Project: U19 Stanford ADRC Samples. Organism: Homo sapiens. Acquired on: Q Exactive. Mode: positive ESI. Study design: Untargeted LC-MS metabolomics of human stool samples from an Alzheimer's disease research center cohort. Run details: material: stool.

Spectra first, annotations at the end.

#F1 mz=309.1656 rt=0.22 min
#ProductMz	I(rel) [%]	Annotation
81.0337	16	C5H5O+
84.0809	100	C5H10N+
86.0965	8	C5H12N+
106.9507	29
110.0601	11	C6H8NO+
111.0441	9	C6H7O2+
112.8958	8
128.0708	78	C6H10NO2+
130.0865	47	C6H12NO2+
147.1130	16	C6H15N2O2+
164.9207	43
164.9302	51
174.8867	41
174.8960	15
174.9382	12
196.8689	13
196.8783	41
212.8425	78
212.8522	40
225.0225	9
225.1234	82	C11H17N2O3+ loss of CH8O4
226.1273	10
251.1138	10	C10H19O7+ loss of C2H6N2
256.1181	8	C12H18NO5+ loss of 2 H2O + NH3
273.1444	50	C12H21N2O5+ loss of 2 H2O
282.8636	17
291.1551	39	C12H23N2O6+ loss of H2O
309.1656	49	C12H25N2O7+ (precursor)
#F2 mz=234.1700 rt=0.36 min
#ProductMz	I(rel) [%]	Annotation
55.0547	6	C4H7+
70.0654	3	C4H8N+
72.0810	6	C4H10N+
74.0603	4	C3H8NO+
84.9598	3
86.0965	26	C5H12N+
87.0999	3
88.0394	2	C3H6NO2+
98.0965	16	C6H12N+
101.0598	14	C5H9O2+
102.0550	3	C4H8NO2+
110.0715	3
113.9639	4
116.1072	19	C6H14NO+
118.0863	3	C5H12NO2+
126.0551	3	C6H8NO2+
130.0502	2
134.1178	8	C6H16NO2+
140.1072	2	C8H14NO+ loss of C3H10O3
152.0708	2
162.1025	2
198.1491	2	C11H20NO2+ loss of 2 H2O
216.0545	3
216.1233	3
216.1595	27	C11H22NO3+ loss of H2O
217.1629	3
218.1021	2
234.1701	100	C11H24NO4+ (precursor)
#F3 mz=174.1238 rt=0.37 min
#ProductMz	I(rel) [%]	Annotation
55.0547	1
57.0452	15	C2H5N2+
60.0560	2
70.0654	10	C4H8N+
71.0606	16	C3H7N2+
72.0810	56	C4H10N+
84.0445	1
86.0601	4	C4H8NO+ loss of C3H8N2O
86.0965	12	C5H12N+ loss of C2H4N2O2
87.0441	24	C4H7O2+ loss of C3H9N3
87.0999	1
88.0869	3	C3H10N3+ loss of C4H6O2
104.0706	15	C4H10NO2+ loss of C3H6N2
113.0710	6	C5H9N2O+ loss of C2H7NO
114.0551	6	C5H8NO2+ loss of C2H8N2
115.0867	4	C5H11N2O+ loss of C2H5NO
116.0707	5	C5H10NO2+ loss of C2H6N2
118.0864	42	C5H12NO2+ loss of C2H4N2
125.0711	3	C6H9N2O+ loss of CH7NO
128.0708	2	C6H10NO2+ loss of CH6N2
128.1073	1
129.1024	51	C6H13N2O+ loss of CH3NO
132.1021	3	C6H14NO2+ loss of CH2N2
143.0817	6	C6H11N2O2+ loss of CH5N
156.0655	3
157.0972	2
159.0764	13
174.1239	100	C7H16N3O2+ (precursor)
#F4 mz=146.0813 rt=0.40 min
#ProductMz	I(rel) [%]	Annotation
60.0812	6
84.0445	18
84.0809	29	C5H10N+ loss of CH2O3
86.0601	100	C4H8NO+ loss of C2H4O2
87.0441	16	C4H7O2+ loss of C2H5NO
87.0634	5
102.0550	4
104.0706	3	C4H10NO2+ loss of C2H2O
123.9645	2
128.1072	3
130.0501	11
130.0865	13
#F5 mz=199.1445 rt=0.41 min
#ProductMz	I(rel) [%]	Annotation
152.1309	5
153.1388	5	C9H17N2+ loss of CH2O2
181.0976	3
181.1337	100	C10H17N2O+ loss of H2O
182.1372	11
199.1445	14	C10H19N2O2+ (precursor)

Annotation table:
F1 (309.1656): Ion C12H25N2O7+, likely [M+H]+ of C12H24N2O7; structure open.
Chance of each structure for C12H24N2O7 [M+H]+: fructosyl-lysine, NC(CCCCNCC(=O)C(O)C(O)C(O)CO)C(=O)O, p=13% | not listed, p=87%
F2 (234.1700): Ion C11H24NO4+, likely [M+H]+ of C11H23NO4; structure open.
F3 (174.1238): Ion C7H16N3O2+, likely [M+H]+ of C7H15N3O2; structure open. Class: Carboxylic acids and derivatives.
Chance of each structure for C7H15N3O2 [M+H]+: CN=C(N)NC(C(=O)O)C(C)C (in silico), p=5% | CN=C(NC)NCCCC(=O)O (in silico), p=4% | NIO, CC(=N)NCCCC(N)C(=O)O, p=4% | not listed, p=87%
F4 (146.0813): Tentative: 4-acetamidobutanoate (C6H11NO3, [M+H]+), CC(=O)NCCCC(=O)O, or a close isomer.
F5 (199.1445): Best ion formula, uncertain: C10H19N2O2+. (p = 0.85)
